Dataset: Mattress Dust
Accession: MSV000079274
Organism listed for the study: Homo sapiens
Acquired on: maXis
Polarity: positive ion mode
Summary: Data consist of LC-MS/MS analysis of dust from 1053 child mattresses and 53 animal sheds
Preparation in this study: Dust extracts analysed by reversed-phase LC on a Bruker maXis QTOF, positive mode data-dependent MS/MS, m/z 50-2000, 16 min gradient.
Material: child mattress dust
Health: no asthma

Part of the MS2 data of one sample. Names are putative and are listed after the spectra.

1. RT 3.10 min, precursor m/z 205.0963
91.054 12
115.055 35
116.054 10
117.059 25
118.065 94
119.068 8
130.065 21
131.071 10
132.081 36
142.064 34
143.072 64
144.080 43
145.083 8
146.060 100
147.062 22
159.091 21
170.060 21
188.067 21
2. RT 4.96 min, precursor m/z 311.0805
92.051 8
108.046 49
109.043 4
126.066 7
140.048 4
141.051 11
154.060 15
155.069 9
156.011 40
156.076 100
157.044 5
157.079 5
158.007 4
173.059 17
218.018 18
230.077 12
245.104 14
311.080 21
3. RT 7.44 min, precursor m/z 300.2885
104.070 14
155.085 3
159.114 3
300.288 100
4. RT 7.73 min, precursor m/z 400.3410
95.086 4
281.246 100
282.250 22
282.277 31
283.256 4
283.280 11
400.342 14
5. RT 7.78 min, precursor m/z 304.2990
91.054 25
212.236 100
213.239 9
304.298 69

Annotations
1 (205.0963): C11H12N2O2, seen as [M+H]+. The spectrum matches Tryptophan, NC(Cc1c[nH]c2ccccc12)C(=O)O (MSI level 2). Belongs to Indoles and derivatives.
Assigned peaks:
- 170.060 C11H8NO+
- 159.091 C10H11N2+ tryptophan immonium
- 146.060 C9H8NO+
- 144.080 C10H10N+
- 142.064 C10H8N+
- 132.081 C9H10N+ (piece *Cc1c[nH]c2ccccc12)
- 130.065 C9H8N+ indolylmethyl (quinolinium)
- 118.065 C8H8N+ (piece *c1c[nH]c2ccccc12)
- 115.055 C9H7+
- 91.054 C7H7+
2 (311.0805): [M+H]+, C12H14N4O4S, COc1cc(NS(=O)(=O)c2ccc(N)cc2)nc(OC)n1, Sulfadimethoxine [level 2] The spectrum does not separate it from Sulfadoxine (COc1ncnc(NS(=O)(=O)c2ccc(N)cc2)c1OC). Belongs to Benzenoids > Benzene and substituted derivatives.
Assigned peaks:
- 311.080 precursor
- 245.104 C12H13N4O2+
- 156.076 C6H10N3O2+
- 156.011 C6H6NO2S+
- 155.069 C8H11O3+
- 154.060 C6H8N3O2+
- 126.066 C5H8N3O+
- 108.046 C6H6NO+
- 92.051 C6H6N+
3 (300.2885): Composition C18H38NO2+; not identified further.
Assigned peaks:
- 300.288 precursor
- 104.070 C4H10NO2+
4 (400.3410): Ion C23H46NO4+, likely [M]+ of C23H46NO4; structure open.
Chance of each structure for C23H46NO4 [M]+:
- CCCCCCC=CCCCCCCCC(=O)OCC[N+](C)(CCO)CCO 0.25
- 2-[(3S)-3-acetyloxyhexadecanoyl]oxyethyl-trimethylazanium, CCCCCCCCCCCCCC(CC(=O)OCC[N+](C)(C)C)OC(C)=O 0.09
- other 0.66
Assigned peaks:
- 400.342 precursor
- 282.277 C18H36NO+
- 281.246 C18H33O2+
- 95.086 C7H11+
5 (304.2990): [M]+ of C21H38N: Benzododecinium, CCCCCCCCCCCC[N+](C)(C)Cc1ccccc1, or an isomer much like it. Class: Benzene and substituted derivatives.
Chance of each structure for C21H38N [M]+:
- Benzododecinium, CCCCCCCCCCCC[N+](C)(C)Cc1ccccc1 0.97
- other 0.03
Assigned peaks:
- 304.298 precursor
- 212.236 C14H30N+
- 91.054 C7H7+
